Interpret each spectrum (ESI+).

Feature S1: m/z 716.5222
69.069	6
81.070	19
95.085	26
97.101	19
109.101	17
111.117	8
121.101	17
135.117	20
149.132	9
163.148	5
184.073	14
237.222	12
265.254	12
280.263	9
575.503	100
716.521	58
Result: Ion formula C39H75NO8P+; adduct and structure open. Class: Glycerophospholipids. (p = 1.00). It comes off at 17.2 min.
Peaks: 69.069 C5H9+; 81.070 C6H9+; 95.085 C7H11+; 97.101 C7H13+; 109.101 C8H13+; 111.117 C8H15+; 121.101 C9H13+; 135.117 C10H15+; 149.132 C11H17+; 163.148 C12H19+; 184.073 C5H15NO4P+; 237.222 C16H29O+; 265.254 C18H33O+; 280.263 C18H34NO+; 575.503 C37H67O4+ (loss of C2H8NO4P); 716.521 precursor

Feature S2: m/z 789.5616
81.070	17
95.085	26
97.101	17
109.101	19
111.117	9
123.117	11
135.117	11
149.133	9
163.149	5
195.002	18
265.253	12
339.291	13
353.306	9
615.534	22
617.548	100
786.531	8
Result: Likely formula C43H81O10P ([M+H]+, ion C43H82O10P+). (p = 0.94). It comes off at 18.0 min.
Peaks: 81.070 C6H9+; 95.085 C7H11+; 97.101 C7H13+; 109.101 C8H13+; 111.117 C8H15+; 123.117 C9H15+; 135.117 C10H15+; 149.133 C11H17+; 163.149 C12H19+; 265.253 C18H33O+; 339.291 C21H39O3+; 353.306 C22H41O3+; 615.534 C40H71O4+ (loss of C3H11O6P); 617.548 C40H73O4+ (loss of C3H9O6P)

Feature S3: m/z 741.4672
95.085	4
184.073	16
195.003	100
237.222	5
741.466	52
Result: Likely formula C38H71O10P ([M+Na]+, ion C38H71NaO10P+). Class: Glycerophospholipids. (p = 0.96). It comes off at 18.1 min.
Peaks: 95.085 C7H11+; 184.073 C9H12O4+•; 195.003 C3H9NaO6P+; 237.222 C16H29O+; 741.466 precursor

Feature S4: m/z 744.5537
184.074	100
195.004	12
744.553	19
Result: Likely formula C41H78NO8P ([M+H]+, ion C41H79NO8P+). Class: Glycerophospholipids. (p = 0.95). It comes off at 18.2 min.
Peaks: 184.074 C5H15NO4P+; 744.553 precursor

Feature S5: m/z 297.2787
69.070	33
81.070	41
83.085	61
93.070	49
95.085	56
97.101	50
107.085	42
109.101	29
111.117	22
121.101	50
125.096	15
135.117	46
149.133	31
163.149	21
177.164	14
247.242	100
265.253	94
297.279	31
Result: Ion formula C19H37O2+; adduct and structure open. Class: Fatty Acyls. (p = 1.00). It comes off at 19.2 min.
Peaks: 69.070 C5H9+; 81.070 C6H9+; 83.085 C6H11+; 93.070 C7H9+; 95.085 C7H11+; 97.101 C7H13+; 107.085 C8H11+ (loss of C11H26O2); 109.101 C8H13+ (loss of C11H24O2); 111.117 C8H15+ (loss of C11H22O2); 121.101 C9H13+ (loss of C10H24O2); 125.096 C8H13O+ (loss of C11H24O); 135.117 C10H15+ (loss of C9H22O2); 149.133 C11H17+ (loss of C8H20O2); 163.149 C12H19+ (loss of C7H18O2); 247.242 C18H31+ (loss of CH6O2); 265.253 C18H33O+ (loss of CH4O); 297.279 precursor

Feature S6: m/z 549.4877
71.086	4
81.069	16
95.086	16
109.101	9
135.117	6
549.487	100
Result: Ion formula probably C35H65O4+. (p = 0.53). It comes off at 19.4 min.
Peaks: 71.086 C5H11+; 81.069 C6H9+; 95.086 C7H11+; 109.101 C8H13+; 135.117 C10H15+; 549.487 precursor

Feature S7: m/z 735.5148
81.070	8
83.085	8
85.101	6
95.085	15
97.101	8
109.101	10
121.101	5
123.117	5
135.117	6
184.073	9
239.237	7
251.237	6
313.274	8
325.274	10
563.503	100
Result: Likely formula C39H75O10P ([M+H]+, ion C39H76O10P+). Class: Glycerophospholipids. (p = 0.97). It comes off at 20.0 min.
Peaks: 81.070 C6H9+; 83.085 C6H11+; 85.101 C6H13+; 95.085 C7H11+; 97.101 C7H13+; 109.101 C8H13+; 121.101 C9H13+; 123.117 C9H15+; 135.117 C10H15+; 239.237 C16H31O+; 251.237 C17H31O+; 313.274 C19H37O3+; 325.274 C20H37O3+; 563.503 C36H67O4+ (loss of C3H9O6P)

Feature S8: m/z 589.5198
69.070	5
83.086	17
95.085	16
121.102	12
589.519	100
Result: Ion formula C38H69O4+; adduct and structure open. (p = 0.94). It comes off at 20.4 min.
Peaks: 69.070 C5H9+; 83.086 C6H11+; 95.085 C7H11+; 589.519 precursor

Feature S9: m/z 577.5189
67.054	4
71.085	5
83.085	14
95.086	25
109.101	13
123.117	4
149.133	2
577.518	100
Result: Ion formula C37H69O4+; adduct and structure open. (p = 0.96). It comes off at 20.7 min.
Peaks: 67.054 C5H7+; 71.085 C5H11+; 83.085 C6H11+; 95.086 C7H11+; 109.101 C8H13+; 123.117 C9H15+; 149.133 C11H17+; 577.518 precursor

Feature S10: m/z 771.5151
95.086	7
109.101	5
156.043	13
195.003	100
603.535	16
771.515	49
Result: Likely formula C40H77O10P ([M+Na]+, ion C40H77NaO10P+). (p = 0.95). It comes off at 21.3 min.
Peaks: 95.086 C7H11+; 109.101 C8H13+; 195.003 C3H9NaO6P+; 771.515 precursor

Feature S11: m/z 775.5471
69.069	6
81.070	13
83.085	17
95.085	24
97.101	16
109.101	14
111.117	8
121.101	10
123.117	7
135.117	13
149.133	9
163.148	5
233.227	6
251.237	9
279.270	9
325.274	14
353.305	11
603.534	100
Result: Likely formula C42H79O10P ([M+H]+, ion C42H80O10P+). Class: Glycerophospholipids. (p = 0.98). It comes off at 21.7 min.
Peaks: 69.069 C5H9+; 81.070 C6H9+; 83.085 C6H11+; 95.085 C7H11+; 97.101 C7H13+; 109.101 C8H13+; 111.117 C8H15+; 121.101 C9H13+; 123.117 C9H15+; 135.117 C10H15+; 149.133 C11H17+; 163.148 C12H19+; 233.227 C17H29+; 251.237 C17H31O+; 325.274 C20H37O3+; 353.305 C22H41O3+; 603.534 C39H71O4+ (loss of C3H9O6P)

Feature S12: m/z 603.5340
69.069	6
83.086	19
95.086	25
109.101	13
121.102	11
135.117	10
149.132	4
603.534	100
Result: Ion formula C39H71O4+; adduct and structure open. (p = 1.00). It comes off at 21.9 min.
Peaks: 69.069 C5H9+; 83.086 C6H11+; 95.086 C7H11+; 109.101 C8H13+; 121.102 C9H13+; 135.117 C10H15+; 149.132 C11H17+; 603.534 precursor

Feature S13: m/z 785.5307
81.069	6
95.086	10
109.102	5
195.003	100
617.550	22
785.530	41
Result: Ion formula probably C41H79NaO10P+. It comes off at 22.8 min.
Peaks: 81.069 C6H9+; 95.086 C7H11+; 195.003 C3H9NaO6P+; 785.530 precursor

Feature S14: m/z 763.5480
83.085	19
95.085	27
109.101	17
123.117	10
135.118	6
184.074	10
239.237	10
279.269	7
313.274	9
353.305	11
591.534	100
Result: Likely formula C41H79O10P ([M+H]+, ion C41H80O10P+). Class: Glycerophospholipids. (p = 0.96). It comes off at 22.8 min.
Peaks: 83.085 C6H11+; 95.085 C7H11+; 109.101 C8H13+; 123.117 C9H15+; 135.118 C10H15+; 239.237 C16H31O+; 279.269 C19H35O+; 313.274 C19H37O3+; 353.305 C22H41O3+; 591.534 C38H71O4+ (loss of C3H9O6P)

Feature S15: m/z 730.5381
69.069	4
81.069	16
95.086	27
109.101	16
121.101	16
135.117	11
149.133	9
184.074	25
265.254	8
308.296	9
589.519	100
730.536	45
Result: Ion formula C40H77NO8P+; adduct and structure open. (p = 1.00). It comes off at 23.5 min.
Peaks: 69.069 C5H9+; 81.069 C6H9+; 95.086 C7H11+; 109.101 C8H13+; 121.101 C9H13+; 135.117 C10H15+; 149.133 C11H17+; 589.519 C38H69O4+ (loss of C2H8NO4P); 730.536 precursor

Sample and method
Organism or sample type: Halomonas
MS platform: impact II
This injection: extract: Lyophilized; medium: agar; strain: Cn-5-12
Project: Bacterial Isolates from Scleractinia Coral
